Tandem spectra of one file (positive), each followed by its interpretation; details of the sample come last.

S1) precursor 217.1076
173.081 <100> [C8H13O4+ (C2H4O lost)]
217.107 <98> [precursor]
155.070 <87> [C8H11O3+ (C2H6O2 lost)]
111.044 <60> [C6H7O2+]
89.060 <19> [C4H9O2+]
129.055 <17> [C6H9O3+ (C4H8O2 lost)]
101.060 <13> [C5H9O2+]
83.049 <12> [C5H7O+]
199.096 <11> [C10H15O4+ (H2O lost)]
55.054 <7> [C4H7+]
127.075 <4>
85.065 <3>
83.086 <2>
87.044 <2>
Assignment: Composition C10H17O5+; not identified further. Eluted at 10 s.

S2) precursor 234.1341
217.107 <100> [C10H17O5+ (NH3 lost)]
173.081 <39> [C8H13O4+ (C2H7NO lost)]
155.070 <23> [C8H11O3+ (C2H9NO2 lost)]
111.044 <19> [C6H7O2+]
129.055 <7> [C6H9O3+]
199.097 <7> [C10H15O4+ (H2O + NH3 lost)]
89.060 <6> [C4H9O2+]
101.060 <2>
83.049 <2>
Assignment: Composition C10H20NO5+; not identified further. Eluted at 17 s.

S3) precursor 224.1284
224.128 <100> [precursor]
165.055 <35> [C9H9O3+ (C3H9N lost)]
93.070 <20> [C7H9+]
121.065 <16> [C8H9O+]
58.065 <9> [C3H8N+]
79.054 <6> [C6H7+]
60.081 <6> [C3H10N+]
200.972 <4>
119.049 <3> [C8H7O+]
91.054 <3> [C7H7+]
155.975 <3>
159.969 <2>
177.956 <2>
141.959 <2>
Assignment: Composition C12H18NO3+; not identified further. Eluted at 25 s.

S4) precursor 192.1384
192.138 <100> [precursor]
133.065 <49> [C9H9O+ (C3H9N lost)]
58.065 <13> [C3H8N+]
105.070 <10> [C8H9+ (C4H9NO lost)]
Assignment: Composition C12H18NO+; not identified further. Eluted at 27 s.
Ranked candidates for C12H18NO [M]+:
  (4-acetylphenyl)methyl-trimethylazanium, CC(=O)c1ccc(C[N+](C)(C)C)cc1: 30%
  not listed: 70%

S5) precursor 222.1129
222.113 <100> [precursor]
178.122 <37> [C11H16NO+ (CO2 lost)]
119.049 <34> [C8H7O+]
58.065 <32> [C3H8N+]
163.039 <10> [C9H7O3+ (C3H9N lost)]
91.054 <9> [C7H7+]
135.044 <8> [C8H7O2+ (C4H9NO lost)]
59.073 <4>
118.041 <2>
87.044 <1>
60.081 <1>
107.050 <1>
Assignment: Composition C12H16NO3+; not identified further. Eluted at 35 s.
Ranked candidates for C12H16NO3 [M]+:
  C[N+](C)(C)CC(=O)c1ccc(C(=O)O)cc1 (in silico): 9%
  C[N+](C)(C)C(C(=O)O)C(=O)c1ccccc1 (in silico): 7%
  not listed: 84%

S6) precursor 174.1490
174.149 <100> [precursor]
98.097 <16> [C6H12N+ (C3H8O2 lost)]
156.138 <11> [C9H18NO+ (H2O lost)]
116.107 <7> [C6H14NO+ (C3H6O lost)]
59.049 <4> [C3H7O+]
114.092 <2> [C6H12NO+ (C3H8O lost)]
58.065 <2> [C3H8N+]
81.070 <1> [C6H9+ (C3H11NO2 lost)]
55.054 <1> [C4H7+]
138.128 <1> [C9H16N+ (2 H2O lost)]
69.070 <1> [C5H9+]
96.081 <1> [C6H10N+ (C3H10O2 lost)]
70.065 <1> [C4H8N+]
86.060 <1> [C4H8NO+ (C5H12O lost)]
Assignment: Composition C9H20NO2+; not identified further. Eluted at 62 s.

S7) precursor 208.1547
208.154 <100> [precursor]
146.118 <27> [C7H16NO2+ (C2H6O2 lost)]
70.065 <10> [C4H8N+]
150.113 <8> [C6H16NO3+ (C3H6O lost)]
88.076 <6> [C4H10NO+]
132.102 <5> [C6H14NO2+ (C3H8O2 lost)]
59.049 <4> [C3H7O+]
74.060 <4> [C3H8NO+]
96.081 <3> [C6H10N+]
114.092 <2> [C6H12NO+ (C3H10O3 lost)]
56.050 <1>
86.097 <1>
58.065 <1>
55.055 <1>
Assignment: Composition C9H22NO4+; not identified further. Eluted at 64 s.
Ranked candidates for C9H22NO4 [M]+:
  tris(2-hydroxyethyl)-(2-hydroxypropyl)azanium, CC(O)C[N+](CCO)(CCO)CCO: 19%
  not listed: 81%

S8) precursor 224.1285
224.128 <100> [precursor]
165.055 <34> [C9H9O3+ (C3H9N lost)]
93.070 <21> [C7H9+]
121.065 <15> [C8H9O+]
58.065 <9> [C3H8N+]
79.054 <6> [C6H7+]
60.081 <6> [C3H10N+]
159.969 <5>
200.972 <5>
141.959 <4>
155.975 <3>
119.049 <3> [C8H7O+]
113.964 <3>
177.956 <3>
Assignment: Composition C12H18NO3+; not identified further. Eluted at 67 s.

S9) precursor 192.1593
192.157 <100>
174.149 <60> [C9H20NO2+ (H2O lost)]
98.097 <16> [C6H12N+ (C3H10O3 lost)]
156.138 <15> [C9H18NO+ (2 H2O lost)]
133.065 <12>
116.107 <8> [C6H14NO+ (C3H8O2 lost)]
58.066 <3>
59.050 <3> [C3H7O+]
105.070 <2>
114.092 <2> [C6H12NO+ (C3H10O2 lost)]
174.170 <2>
138.128 <1> [C9H16N+ (3 H2O lost)]
81.070 <1> [C6H9+]
Assignment: Neutral formula C9H21NO3 ([M+H]+); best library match Triisopropanolamine, SMILES CC(O)CN(CC(C)O)CC(C)O. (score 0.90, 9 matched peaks). Eluted at 68 s.

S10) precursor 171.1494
171.149 <100> [precursor]
58.065 <38> [C3H8N+]
89.071 <18> [C3H9N2O+ (C6H10 lost)]
72.044 <11> [C3H6NO+ (C6H13N lost)]
154.123 <8> [C9H16NO+ (NH3 lost)]
96.081 <7> [C6H10N+ (C3H9NO lost)]
55.055 <4> [C4H7+]
126.091 <4> [C7H12NO+ (C2H7N lost)]
113.108 <3> [C6H13N2+ (C3H6O lost)]
83.086 <3> [C6H11+ (C3H8N2O lost)]
153.139 <3> [C9H17N2+ (H2O lost)]
69.070 <2> [C5H9+]
107.086 <2> [C8H11+ (CH8N2O lost)]
114.092 <2> [C6H12NO+ (C3H7N lost)]
Assignment: Ion C9H19N2O+, likely [M+H]+ of C9H18N2O; structure open. Eluted at 95 s.
Ranked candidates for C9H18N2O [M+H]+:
  CC1(C)CC(=NO)CC(C)(C)N1: 10%
  not listed: 90%

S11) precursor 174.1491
174.149 <100> [precursor]
156.138 <21> [C9H18NO+ (H2O lost)]
98.097 <8> [C6H12N+ (C3H8O2 lost)]
114.092 <5> [C6H12NO+ (C3H8O lost)]
58.065 <3> [C3H8N+]
116.107 <2> [C6H14NO+ (C3H6O lost)]
70.065 <2> [C4H8N+]
156.102 <2>
155.974 <2>
156.065 <2>
132.958 <2>
111.985 <1>
150.969 <1>
59.049 <1> [C3H7O+]
Assignment: Composition C9H20NO2+; not identified further. Eluted at 97 s.

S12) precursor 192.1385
192.138 <100> [precursor]
133.065 <53> [C9H9O+ (C3H9N lost)]
174.149 <14>
58.065 <14> [C3H8N+]
105.070 <10> [C8H9+ (C4H9NO lost)]
98.097 <4> [C6H12N+ (C6H6O lost)]
156.138 <3>
116.107 <2>
Assignment: Composition C12H18NO+; not identified further. Eluted at 104 s.
Ranked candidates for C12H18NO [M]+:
  (4-acetylphenyl)methyl-trimethylazanium, CC(=O)c1ccc(C[N+](C)(C)C)cc1: 46%
  trimethyl-(2-oxo-3-phenylpropyl)azanium, C[N+](C)(C)CC(=O)Cc1ccccc1: 6%
  trimethyl-(2-oxo-1-phenylpropyl)azanium, CC(=O)C(c1ccccc1)[N+](C)(C)C: 5%
  not listed: 43%

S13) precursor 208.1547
208.154 <100> [precursor]
146.118 <24> [C7H16NO2+ (C2H6O2 lost)]
70.065 <9> [C4H8N+]
150.113 <7> [C6H16NO3+ (C3H6O lost)]
88.076 <6> [C4H10NO+]
132.102 <5> [C6H14NO2+ (C3H8O2 lost)]
59.049 <4> [C3H7O+]
74.060 <3> [C3H8NO+]
96.081 <3> [C6H10N+]
114.092 <2> [C6H12NO+ (C3H10O3 lost)]
149.060 <2>
58.065 <1> [C3H8N+]
165.079 <1>
155.071 <1>
Assignment: Composition C9H22NO4+; not identified further. Eluted at 111 s.
Ranked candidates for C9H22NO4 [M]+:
  tris(2-hydroxyethyl)-(2-hydroxypropyl)azanium, CC(O)C[N+](CCO)(CCO)CCO: 19%
  not listed: 81%

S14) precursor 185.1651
185.165 <100> [precursor]
112.076 <32> [C6H10NO+ (C4H11N lost)]
123.117 <26> [C9H15+ (CH6N2O lost)]
117.980 <14>
114.957 <12>
58.065 <9> [C3H8N+]
168.138 <9> [C10H18NO+ (NH3 lost)]
116.972 <9>
84.960 <9>
132.967 <9>
161.970 <8>
115.964 <8>
133.974 <3>
81.070 <2> [C6H9+]
Assignment: Composition C10H21N2O+; not identified further. Eluted at 113 s.

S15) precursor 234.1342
217.107 <100> [C10H17O5+ (NH3 lost)]
173.081 <39> [C8H13O4+ (C2H7NO lost)]
216.160 <28>
155.070 <22> [C8H11O3+ (C2H9NO2 lost)]
111.044 <16> [C6H7O2+]
154.123 <9> [C9H16NO+ (CH4O4 lost)]
234.133 <8> [precursor]
101.060 <7> [C5H9O2+]
89.060 <7> [C4H9O2+]
199.097 <5> [C10H15O4+ (H2O + NH3 lost)]
129.055 <5> [C6H9O3+]
172.133 <4>
112.076 <3>
216.125 <2>
Assignment: Composition C10H20NO5+; not identified further. Eluted at 120 s.

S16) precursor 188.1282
101.060 <100> [C5H9O2+ (C4H9NO lost)]
188.128 <49> [precursor]
128.107 <23> [C7H14NO+ (C2H4O2 lost)]
98.097 <19> [C6H12N+ (C3H6O3 lost)]
170.118 <18> [C9H16NO2+ (H2O lost)]
171.125 <12>
126.091 <12> [C7H12NO+ (C2H6O2 lost)]
70.065 <8> [C4H8N+]
86.060 <8> [C4H8NO+]
170.081 <6>
58.065 <5> [C3H8N+]
128.071 <4>
59.049 <3>
113.964 <3>
Assignment: Composition C9H18NO3+; not identified further. Eluted at 122 s.

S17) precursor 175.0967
97.065 <100> [C6H9O+ (C2H6O3 lost)]
111.081 <38> [C7H11O+ (CH2O2 + H2O lost)]
103.039 <26> [C4H7O3+ (C4H8O lost)]
139.075 <14> [C8H11O2+ (2 H2O lost)]
95.086 <12> [C7H11+ (CH4O4 lost)]
93.070 <9> [C7H9+ (CH6O4 lost)]
88.022 <7>
83.086 <6> [C6H11+ (C2H4O4 lost)]
130.032 <6>
85.029 <5> [C4H5O2+ (C4H10O2 lost)]
157.086 <4>
69.070 <3>
126.956 <3>
55.055 <3>
Assignment: Ion C8H15O4+, likely [M+H]+ of C8H14O4; structure open. Eluted at 130 s.

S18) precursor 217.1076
173.081 <100> [C8H13O4+ (C2H4O lost)]
155.070 <97> [C8H11O3+ (C2H6O2 lost)]
217.107 <90> [precursor]
111.044 <69> [C6H7O2+]
89.060 <20> [C4H9O2+]
157.097 <19>
129.055 <17> [C6H9O3+ (C4H8O2 lost)]
101.060 <15> [C5H9O2+]
83.049 <15> [C5H7O+]
158.081 <13>
199.094 <10>
55.055 <8> [C4H7+]
112.076 <7>
175.108 <6>
Assignment: Composition C10H17O5+; not identified further. Eluted at 132 s.

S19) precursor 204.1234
204.123 <100> [precursor]
98.097 <34> [C6H12N+]
186.112 <17> [C9H16NO3+ (H2O lost)]
101.060 <13> [C5H9O2+]
169.110 <11>
144.102 <10> [C7H14NO2+ (C2H4O2 lost)]
116.107 <8> [C6H14NO+ (C3H4O3 lost)]
87.044 <4> [C4H7O2+]
174.149 <4>
70.065 <3> [C4H8N+]
58.065 <3> [C3H8N+]
143.070 <2> [C7H11O3+ (C2H7NO lost)]
126.091 <2> [C7H12NO+ (C2H6O3 lost)]
56.050 <2> [C3H6N+]
Assignment: Composition C9H18NO4+; not identified further. Eluted at 132 s.

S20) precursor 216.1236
216.123 <100> [precursor]
81.070 <30> [C6H9+]
98.097 <27> [C6H12N+]
156.102 <19> [C8H14NO2+ (C2H4O2 lost)]
139.075 <19> [C8H11O2+ (C2H7NO2 lost)]
198.076 <13>
198.112 <10> [C10H16NO3+ (H2O lost)]
142.086 <7> [C7H12NO2+ (C3H6O2 lost)]
170.081 <7> [C8H12NO3+ (C2H6O lost)]
160.060 <6> [C6H10NO4+ (C4H8 lost)]
198.148 <5>
124.076 <5> [C7H10NO+ (C3H8O3 lost)]
152.071 <4> [C8H10NO2+ (C2H8O2 lost)]
170.117 <4> [C9H16NO2+ (CH2O2 lost)]
Assignment: Ion C10H18NO4+, likely [M+H]+ of C10H17NO4; structure open. Eluted at 137 s.

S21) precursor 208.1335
208.133 <100> [precursor]
149.060 <73> [C9H9O2+ (C3H9N lost)]
84.960 <21>
58.065 <9> [C3H8N+]
190.085 <9>
143.997 <9>
60.081 <7> [C3H10N+]
107.050 <6> [C7H7O+]
180.101 <6> [C10H14NO2+ (C2H4 lost)]
162.091 <6> [C10H12NO+ (C2H6O lost)]
125.986 <5>
190.122 <4> [C12H16NO+ (H2O lost)]
102.971 <3>
180.065 <3>
Assignment: Composition C12H18NO2+; not identified further. Eluted at 140 s.

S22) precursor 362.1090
327.072 <100> [C14H15O9+ (H2O + NH3 lost)]
309.061 <76> [C14H13O8+ (2 H2O + NH3 lost)]
281.066 <54> [C13H13O7+ (CH7NO3 lost)]
263.055 <38> [C13H11O6+ (CH9NO4 lost)]
345.082 <36> [C14H17O10+ (NH3 lost)]
299.077 <35> [C13H15O8+ (CH5NO2 lost)]
327.108 <31>
291.051 <26> [C14H11O7+ (H9NO3 lost)]
235.061 <25> [C12H11O5+]
309.097 <25>
253.071 <18> [C12H13O6+]
191.070 <18> [C11H11O3+]
219.066 <16> [C12H11O4+]
237.076 <14> [C12H13O5+]
Assignment: Ion C14H20NO10+, likely [M+NH4]+ of C14H16O10; structure open. Eluted at 143 s.

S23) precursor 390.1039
355.066 <100> [C15H15O10+ (H2O + NH3 lost)]
337.056 <65> [C15H13O9+ (2 H2O + NH3 lost)]
309.061 <59> [C14H13O8+ (CH7NO3 lost)]
355.104 <54>
337.093 <43>
291.050 <43> [C14H11O7+ (CH9NO4 lost)]
327.072 <33> [C14H15O9+ (CH5NO2 lost)]
291.087 <31>
309.097 <30>
373.077 <30> [C15H17O11+ (NH3 lost)]
319.082 <27>
319.046 <26> [C15H11O8+ (H9NO3 lost)]
263.056 <25> [C13H11O6+]
219.066 <19> [C12H11O4+]
Assignment: Ion C15H20NO11+, likely [M+NH4]+ of C15H16O11; structure open. Eluted at 146 s.

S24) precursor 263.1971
174.149 <100> [C9H20NO2+ (C3H7NO2 lost)]
130.086 <50> [C6H12NO2+]
263.197 <40> [precursor]
156.138 <24> [C9H18NO+]
98.097 <10> [C6H12N+]
72.044 <6> [C3H6NO+]
114.092 <3>
116.107 <3>
59.049 <2>
Assignment: Ion C12H27N2O4+, likely [M+H]+ of C12H26N2O4; structure open. Eluted at 148 s.

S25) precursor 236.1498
155.107 <100> [C9H15O2+ (CH7NO3 lost)]
97.065 <78> [C6H9O+]
165.091 <40> [C10H13O2+ (H9NO3 lost)]
201.112 <37> [C10H17O4+ (H2O + NH3 lost)]
183.101 <35> [C10H15O3+ (2 H2O + NH3 lost)]
95.086 <35> [C7H11+]
109.101 <25> [C8H13+]
137.096 <23> [C9H13O+ (CH9NO4 lost)]
176.107 <18>
127.075 <15> [C7H11O2+]
147.081 <13> [C10H11O+ (H11NO4 lost)]
75.044 <11> [C3H7O2+]
123.081 <10>
145.086 <9> [C7H13O3+ (C3H9NO2 lost)]
Assignment: Ion C10H22NO5+, likely [M+NH4]+ of C10H18O5; structure open. Eluted at 153 s.

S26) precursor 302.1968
102.092 <100> [C5H12NO+]
302.196 <76> [precursor]
123.117 <27> [C9H15+]
62.060 <7> [C2H8NO+]
81.070 <5> [C6H9+]
128.107 <4>
84.081 <2>
Assignment: Ion C15H28NO5+, likely [M+H]+ of C15H27NO5; structure open. Eluted at 153 s.
Ranked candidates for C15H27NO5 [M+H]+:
  CC1(C)CC(OC(=O)CCC(=O)O)CC(C)(C)N1CCO: 54%
  CC1(C)CC(O)CC(C)(C)N1CCOC(=O)CCC(=O)O: 5%
  CCON1C(C)(C)CC(OC(=O)CCC(=O)O)CC1(C)C: 4%
  CC(O)N1C(C)(C)CC(OC(=O)CCC(=O)O)CC1(C)C: 3%
  not listed: 34%

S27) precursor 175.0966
97.065 <100> [C6H9O+ (C2H6O3 lost)]
111.081 <39> [C7H11O+ (CH2O2 + H2O lost)]
139.075 <13> [C8H11O2+ (2 H2O lost)]
95.086 <11> [C7H11+ (CH4O4 lost)]
93.070 <8> [C7H9+ (CH6O4 lost)]
103.039 <7> [C4H7O3+ (C4H8O lost)]
83.086 <6> [C6H11+ (C2H4O4 lost)]
69.070 <3>
157.086 <3>
55.054 <2>
Assignment: Ion C8H15O4+, likely [M+H]+ of C8H14O4; structure open. Eluted at 156 s.

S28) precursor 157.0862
97.065 <100> [C6H9O+ (C2H4O2 lost)]
111.081 <46> [C7H11O+ (CH2O2 lost)]
93.070 <14> [C7H9+ (CH2O2 + H2O lost)]
95.086 <13> [C7H11+ (CH2O3 lost)]
83.086 <11> [C6H11+ (C2H2O3 lost)]
139.075 <9> [C8H11O2+ (H2O lost)]
69.070 <5> [C5H9+ (C3H4O3 lost)]
55.054 <4>
157.086 <4> [precursor]
87.044 <4>
67.054 <2>
99.044 <2>
Assignment: Composition C8H13O3+; not identified further. Class: Lactones. Eluted at 156 s.

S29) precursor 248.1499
101.060 <100> [C5H9O2+]
230.139 <18> [C11H20NO4+ (H2O lost)]
248.150 <13> [precursor]
213.136 <6>
213.076 <5>
171.102 <4>
126.091 <3>
195.102 <3>
155.070 <3>
185.081 <2>
98.097 <2>
153.091 <2>
113.060 <2>
149.096 <2>
Assignment: Composition C11H22NO5+; not identified further. Eluted at 157 s.

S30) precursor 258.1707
258.170 <100> [precursor]
58.065 <59> [C3H8N+]
123.117 <23> [C9H15+]
81.070 <4> [C6H9+]
84.081 <4> [C5H10N+]
140.143 <4> [C9H18N+]
240.086 <3>
212.092 <2>
194.080 <1>
Assignment: Ion C13H24NO4+, likely [M+H]+ of C13H23NO4; structure open. Eluted at 157 s.
Ranked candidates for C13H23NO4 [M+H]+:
  4-oxo-4-(2,2,6,6-tetramethylpiperidin-4-yl)oxybutanoic acid, CC1(C)CC(OC(=O)CCC(=O)O)CC(C)(C)N1: 39%
  COC(=O)CC(=O)OC1CC(C)(C)NC(C)(C)C1: 7%
  not listed: 54%

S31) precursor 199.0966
139.075 <100> [C8H11O2+ (C2H4O2 lost)]
111.081 <73> [C7H11O+ (C3H4O3 lost)]
97.065 <38> [C6H9O+]
181.086 <36> [C10H13O3+ (H2O lost)]
153.091 <34> [C9H13O2+ (CH2O2 lost)]
135.080 <33> [C9H11O+ (CH2O2 + H2O lost)]
107.086 <27> [C8H11+ (C2H4O4 lost)]
121.065 <26> [C8H9O+ (C2H6O3 lost)]
93.070 <25> [C7H9+]
141.055 <24>
199.095 <19> [precursor]
125.096 <18> [C8H13O+ (C2H2O3 lost)]
95.049 <17> [C6H7O+]
109.101 <15> [C8H13+ (C2H2O4 lost)]
Assignment: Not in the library, but it fragments like Hydroxyphenyllactic acid (O=C(O)C(O)Cc1ccc(O)cc1) offset by +16.0313 = +CH4. Likely C10H14O4, observed as [M+H]+. The link is tentative. Eluted at 159 s.

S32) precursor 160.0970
98.097 <100> [C6H12N+ (CH2O3 lost)]
142.086 <36> [C7H12NO2+ (H2O lost)]
160.097 <19> [precursor]
70.065 <4>
56.050 <3>
Assignment: Ion C7H14NO3+, likely [M+H]+ of C7H13NO3; structure open. Eluted at 160 s.
Ranked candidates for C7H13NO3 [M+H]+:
  7-amino-3-oxoheptanoic acid, NCCCCC(=O)CC(=O)O: 10%
  not listed: 90%

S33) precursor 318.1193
283.082 <100> [C13H15O7+ (H2O + NH3 lost)]
301.092 <62> [C13H17O8+ (NH3 lost)]
237.076 <56> [C12H13O5+ (CH7NO3 lost)]
265.071 <50> [C13H13O6+ (2 H2O + NH3 lost)]
255.086 <46> [C12H15O6+ (CH5NO2 lost)]
283.117 <35>
265.107 <32>
219.066 <28> [C12H11O4+ (CH9NO4 lost)]
209.080 <21> [C11H13O4+]
191.070 <20> [C11H11O3+]
195.065 <17> [C10H11O4+]
219.101 <16>
301.127 <16>
193.086 <15> [C11H13O3+]
Assignment: Ion C13H20NO8+, likely [M+NH4]+ of C13H16O8; structure open. Eluted at 162 s.

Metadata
Source given for the study: Cyanobacteria
Mass spectrometer: Q Exactive
Study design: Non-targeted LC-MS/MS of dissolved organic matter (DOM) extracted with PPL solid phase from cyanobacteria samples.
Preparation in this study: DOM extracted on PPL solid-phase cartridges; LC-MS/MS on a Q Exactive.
Extract: PPL solid phase extraction
Material: dissolved organic matter PPL extract
Title: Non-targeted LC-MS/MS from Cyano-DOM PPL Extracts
